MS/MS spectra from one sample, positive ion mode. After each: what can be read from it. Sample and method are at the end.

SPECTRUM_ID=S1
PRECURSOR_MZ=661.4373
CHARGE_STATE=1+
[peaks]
[86.0963, 50]
[87.0440, 205] = C4H7O2+
[89.0596, 1000] = C4H9O2+
[101.0596, 143] = C5H9O2+
[103.0753, 138] = C5H11O2+
[120.0807, 43]
[129.0910, 27]
[131.0704, 30]
[133.0860, 426] = C6H13O3+
[147.1017, 155] = C7H15O3+
[169.1339, 33]
[177.1125, 54] = C8H17O4+
[191.1285, 37]
[197.1288, 31]
[199.1080, 40]
[227.1033, 45]
[229.1189, 23]
[296.1983, 35]
[344.1831, 62]
ID: The ion is C31H65O14+. Another ion of the same compound would help confirm this. (p = 0.93). Eluted at 374 s.

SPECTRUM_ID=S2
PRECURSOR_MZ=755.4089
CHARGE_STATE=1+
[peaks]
[86.0962, 169] = C5H12N+
[120.0806, 146] = C8H10N+
[127.0865, 264]
[155.0814, 525]
[183.1491, 145] = C10H19N2O+
[207.0765, 141] = C10H11N2O3+
[217.1337, 637] = C13H17N2O+
[245.1287, 282] = C14H17N2O2+
[252.1346, 156] = C12H18N3O3+
[274.1557, 129] = C15H20N3O2+
[284.1398, 104] = C16H18N3O2+
[302.1504, 574] = C16H20N3O3+
[304.1298, 124]
[314.1497, 98] = C17H20N3O3+
[359.1712, 215]
[371.2083, 563]
[387.2404, 223]
[399.2034, 410]
[415.2346, 278]
[423.2034, 204]
[428.2292, 257]
[438.2146, 117] = C23H28N5O4+
[444.2600, 160]
[451.1980, 243]
[456.2243, 1000]
[473.2477, 148]
[480.2239, 158]
[508.2183, 344] = C26H30N5O6+
[541.3125, 604]
[569.3080, 817] = C29H41N6O6+
[624.3130, 408] = C31H42N7O7+
[638.3293, 162] = C32H44N7O7+
[656.3394, 261] = C32H46N7O8+ (loss of C5H9NO)
[709.3992, 114]
[737.3964, 486] = C37H53N8O8+ (loss of H2O)
[755.4116, 394] = C37H55N8O9+ (precursor)
ID: Ion C37H55N8O9+, likely [M+H]+ of C37H54N8O9; structure open. Likely class: Carboxylic acids and derivatives. (p = 0.99). Eluted at 376 s.

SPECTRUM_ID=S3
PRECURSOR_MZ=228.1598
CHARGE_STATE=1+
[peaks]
[56.0494, 101] = C3H6N+
[57.0698, 1000] = C4H9+
[58.0651, 22]
[67.0541, 71] = C5H7+
[68.0494, 246] = C4H6N+
[69.0527, 127]
[70.0650, 71] = C4H8N+
[71.0684, 22]
[72.0443, 41] = C3H6NO+
[74.0235, 32]
[74.0600, 182] = C3H8NO+
[84.0443, 27]
[85.0283, 24]
[86.0600, 411] = C4H8NO+
[86.0963, 524] = C5H12N+
[87.0634, 205]
[87.0997, 397]
[102.0549, 237] = C4H8NO2+
[109.1012, 64] = C8H13+
[114.0550, 111] = C5H8NO2+
[114.0913, 31]
[115.0584, 79]
[115.0948, 28]
[125.1155, 24]
[127.1120, 21]
[137.1157, 42]
[152.1436, 85] = C10H18N+ (loss of C2H4O3)
[154.1421, 42]
[182.1371, 29]
[182.1545, 90] = C11H20NO+ (loss of CH2O2)
[200.1480, 20]
[228.1622, 37] = C12H22NO3+ (precursor)
ID: Ion C12H22NO3+, likely [M+H]+ of C12H21NO3; structure open. Likely class: Carboxylic acids and derivatives. (p = 0.93). Eluted at 376 s.
Chance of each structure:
0.30 C8-homoserine lactone, CCCCCCCC(=O)NC1CCOC1=O as [M+H]+
0.04 N-(octanoyl)-homoserine, CCCCCCCC(=O)NC(CCO)C(=O)O as [M+H-H2O]+
0.66 something else

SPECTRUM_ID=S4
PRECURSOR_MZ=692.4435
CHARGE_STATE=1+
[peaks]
[86.0964, 34]
[87.0440, 850] = C4H7O2+
[89.0597, 495] = C4H9O2+
[101.0597, 142] = C5H9O2+
[103.0390, 1000] = C4H7O3+
[103.0753, 74] = C5H11O2+
[110.0713, 22]
[117.0547, 540] = C5H9O3+
[117.0911, 21]
[120.0809, 35]
[131.0704, 70] = C6H11O3+
[133.0861, 291] = C6H13O3+
[147.0654, 29]
[147.1018, 66] = C7H15O3+
[161.0812, 59] = C7H13O4+
[175.0971, 20]
[177.1127, 63] = C8H17O4+
[187.1083, 92]
[191.1281, 32]
[219.1233, 24]
[249.1344, 22]
[275.1765, 29]
[303.1721, 24]
[692.4427, 24] = C31H66NO15+ (precursor)
ID: Ion C31H66NO15+, likely [M+NH4]+ of C31H62O15; structure open. Likely class: Carboxylic acids and derivatives. (p = 0.99). Eluted at 381 s.
Chance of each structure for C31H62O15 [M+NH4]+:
0.18 COCCOCCOCCOCCOCCOCCOCCOCCOCCOCCOCCOCCOCC(=O)OC(C)(C)C
0.17 COC(=O)CCOCCOCCOCCOCCOCCOCCOCCOCCOCCOCCOCCOCCOC(C)C
0.12 CC(C)(C)OC(=O)CCOCCOCCOCCOCCOCCOCCOCCOCCOCCOCCOCCOCCO
0.53 something else

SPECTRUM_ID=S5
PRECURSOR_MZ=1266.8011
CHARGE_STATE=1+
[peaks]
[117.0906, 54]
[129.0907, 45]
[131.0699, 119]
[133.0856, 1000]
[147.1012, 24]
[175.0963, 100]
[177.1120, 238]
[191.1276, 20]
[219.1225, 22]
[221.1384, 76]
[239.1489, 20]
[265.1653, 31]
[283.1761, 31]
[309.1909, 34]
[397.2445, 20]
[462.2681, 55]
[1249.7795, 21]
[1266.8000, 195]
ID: No annotation. Eluted at 384 s.

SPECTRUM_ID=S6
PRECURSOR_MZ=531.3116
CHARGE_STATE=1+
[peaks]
[73.0282, 144] = C3H5O2+
[73.0647, 25]
[80.0543, 35]
[85.0646, 22]
[87.0439, 203] = C4H7O2+
[89.0595, 1000]
[90.0629, 45]
[101.0596, 43] = C5H9O2+
[102.0673, 35]
[103.0753, 34]
[117.0906, 24]
[126.0218, 94] = C2H8NO3S+
[129.0910, 21]
[131.0700, 35]
[133.0858, 491]
[134.0891, 35]
[147.1013, 41] = C7H15O3+
[177.1120, 124]
[199.1481, 24]
[208.0639, 105] = C7H14NO4S+
[221.1378, 23]
[227.1431, 74] = C16H19O+
[235.1493, 50] = C18H19+
[253.1590, 84]
[317.2268, 130]
[335.2367, 503]
[352.1575, 21]
[353.2476, 79]
[378.1736, 41]
[460.2515, 308] = C26H38NO4S+ (loss of H9NO3)
[478.2616, 392] = C26H40NO5S+ (loss of 2 H2O + NH3)
[496.2725, 44] = C26H42NO6S+ (loss of H2O + NH3)
[514.2822, 49] = C26H44NO7S+ (loss of NH3)
ID: Ion C26H47N2O7S+, likely [M+NH4]+ of C26H43NO7S; structure open. Likely class: Steroids and steroid derivatives. (p = 0.97). Eluted at 384 s.
Chance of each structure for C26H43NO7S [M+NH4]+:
0.45 7-oxo-taurodeoxycholate, CC(CCC(=O)NCCS(=O)(=O)O)C1CCC2C3C(=O)CC4CC(O)CCC4(C)C3CC(O)C12C
0.55 something else

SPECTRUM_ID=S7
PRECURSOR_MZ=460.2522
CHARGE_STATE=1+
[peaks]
[70.0652, 97]
[81.0700, 64]
[89.0598, 80]
[95.0856, 74]
[105.0699, 98]
[119.0856, 61]
[121.1014, 53]
[126.0220, 982] = C2H8NO3S+
[131.0856, 115]
[133.0861, 48]
[143.0857, 50] = C11H11+
[145.1015, 66] = C11H13+
[155.0856, 53]
[157.1014, 299] = C12H13+
[159.1171, 69] = C12H15+
[171.1172, 65] = C13H15+
[183.1174, 67] = C14H15+
[185.1328, 59] = C14H17+
[197.1326, 131] = C15H17+
[199.1484, 146] = C15H19+
[208.0641, 567] = C7H14NO4S+
[209.1328, 178] = C16H17+
[211.1481, 116] = C16H19+
[223.1485, 84] = C17H19+
[225.1643, 115] = C17H21+
[227.1432, 207] = C16H19O+
[235.1486, 195] = C18H19+
[237.1643, 48] = C18H21+
[241.1592, 57] = C17H21O+
[249.1641, 63] = C19H21+
[253.1589, 205] = C18H21O+
[253.1951, 90]
[293.2273, 55] = C22H29+
[317.2266, 328] = C24H29+
[335.2368, 1000] = C24H31O+
[460.2514, 214] = C26H38NO4S+ (precursor)
ID: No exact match. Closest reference: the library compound, CC(CCC(=O)NCCS(=O)(=O)O)C1CCC2C3C(O)CC4CC(=O)CCC4(C)C3CC(O)C12C ([M+H-2H2O]+ 478.2622), shifted by -18.0106 (-H2O). That gives C26H38NO4S+. Treat the relationship as a lead only. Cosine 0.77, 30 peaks. Co-elutes with S6, which gives this ion as a fragment: possibly formed in the source. Eluted at 385 s.

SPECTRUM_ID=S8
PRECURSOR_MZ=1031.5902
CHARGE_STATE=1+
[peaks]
[126.0220, 63] = C2H8NO3S+
[208.0642, 40]
[209.1328, 40]
[213.1641, 23]
[227.1434, 49] = C16H19O+
[227.1798, 21]
[319.2426, 103]
[337.2528, 305]
[462.2672, 1000] = C26H40NO4S+
[480.2776, 227]
[498.2882, 100]
ID: The ion is C52H91N2O14S2+. Likely class: Steroids and steroid derivatives. (p = 1.00). Eluted at 385 s.
Chance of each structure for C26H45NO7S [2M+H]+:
0.30 Taurocholic acid, CC(CCC(=O)NCCS(=O)(=O)O)C1CCC2C3C(O)CC4CC(O)CCC4(C)C3CC(O)C12C
0.70 something else

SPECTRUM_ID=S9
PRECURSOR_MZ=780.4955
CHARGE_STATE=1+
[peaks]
[87.0439, 377] = C4H7O2+
[89.0596, 369] = C4H9O2+
[101.0596, 75] = C5H9O2+
[103.0389, 1000] = C4H7O3+
[103.0752, 50] = C5H11O2+
[117.0546, 425] = C5H9O3+
[117.0910, 22]
[131.0704, 49] = C6H11O3+
[133.0860, 302] = C6H13O3+
[147.0653, 69] = C6H11O4+
[147.1017, 54] = C7H15O3+
[161.0811, 56] = C7H13O4+
[175.0967, 21]
[177.1124, 79] = C8H17O4+
[191.1280, 30]
[205.1077, 27]
[219.1236, 22]
[221.1391, 25]
[249.1343, 34]
[780.4965, 40] = C35H74NO17+ (precursor)
ID: Ion C35H74NO17+, likely [M+NH4]+ of C35H70O17; structure open. (p = 0.96). Eluted at 389 s.
Chance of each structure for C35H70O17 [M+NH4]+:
0.34 COCCOCCOCCOCCOCCOCCOCCOCCOCCOCCOCCOCCOCCOCCOCC(=O)OC(C)(C)C
0.04 CC(C)(C)OC(=O)CCOCCOCCOCCOCCOCCOCCOCCOCCOCCOCCOCCOCCOCCOCCO
0.62 something else

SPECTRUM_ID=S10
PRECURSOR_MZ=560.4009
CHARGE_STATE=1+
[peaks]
[73.0282, 50] = C3H5O2+
[85.0646, 24]
[87.0439, 144] = C4H7O2+
[87.0802, 32]
[89.0596, 1000] = C4H9O2+
[97.0647, 21]
[101.0596, 269] = C5H9O2+
[103.0752, 547] = C5H11O2+
[115.0752, 51] = C6H11O2+
[117.0545, 38]
[117.0909, 59] = C6H13O2+
[126.0219, 37]
[131.0703, 23]
[133.0860, 262] = C6H13O3+
[145.0859, 26]
[147.1016, 347] = C7H15O3+
[161.1174, 113] = C8H17O3+
[191.1282, 56] = C9H19O4+
[205.1440, 116] = C10H21O4+
[219.1599, 38]
[249.1704, 40]
[263.1862, 41] = C13H27O5+
[307.2126, 23]
[320.2463, 32]
[337.2535, 28]
[338.2571, 77]
[463.2723, 133]
ID: Ion C26H58NO11+, likely [M+NH4]+ of C26H54O11; structure open. Likely class: Organooxygen compounds. (p = 0.95). Eluted at 390 s.

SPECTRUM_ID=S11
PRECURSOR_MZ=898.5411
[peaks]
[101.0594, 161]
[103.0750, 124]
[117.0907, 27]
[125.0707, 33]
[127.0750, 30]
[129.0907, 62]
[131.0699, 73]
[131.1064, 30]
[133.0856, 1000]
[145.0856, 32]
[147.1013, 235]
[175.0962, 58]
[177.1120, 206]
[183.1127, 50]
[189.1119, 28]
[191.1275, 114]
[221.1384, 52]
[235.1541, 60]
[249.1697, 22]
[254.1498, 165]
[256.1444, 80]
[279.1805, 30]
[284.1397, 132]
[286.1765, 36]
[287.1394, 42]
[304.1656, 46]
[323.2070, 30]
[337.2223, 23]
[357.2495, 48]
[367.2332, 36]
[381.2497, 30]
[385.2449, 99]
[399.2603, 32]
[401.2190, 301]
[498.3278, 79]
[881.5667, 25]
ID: Not annotated. Eluted at 391 s.

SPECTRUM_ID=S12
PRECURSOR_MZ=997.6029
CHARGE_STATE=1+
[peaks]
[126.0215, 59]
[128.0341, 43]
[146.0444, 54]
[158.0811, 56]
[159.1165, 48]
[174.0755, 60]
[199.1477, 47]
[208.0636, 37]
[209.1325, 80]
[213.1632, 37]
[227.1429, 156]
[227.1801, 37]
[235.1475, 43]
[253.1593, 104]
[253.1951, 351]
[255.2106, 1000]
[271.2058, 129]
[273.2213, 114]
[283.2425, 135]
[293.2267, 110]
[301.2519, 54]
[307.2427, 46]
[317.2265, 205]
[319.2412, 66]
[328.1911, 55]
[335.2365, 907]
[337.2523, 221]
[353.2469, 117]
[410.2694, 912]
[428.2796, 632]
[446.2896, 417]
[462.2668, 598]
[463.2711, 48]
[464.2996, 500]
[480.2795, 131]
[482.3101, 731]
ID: No confident match or formula. Eluted at 392 s.

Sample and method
Organism: Burkholderia
Instrument: Orbitrap ID-X
Preparation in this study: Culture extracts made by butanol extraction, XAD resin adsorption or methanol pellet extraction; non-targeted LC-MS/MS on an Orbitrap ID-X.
Method: Orbitrap ID-X LC-MS/MS
Medium: 2S4G
Extract: XAD resin
Dataset: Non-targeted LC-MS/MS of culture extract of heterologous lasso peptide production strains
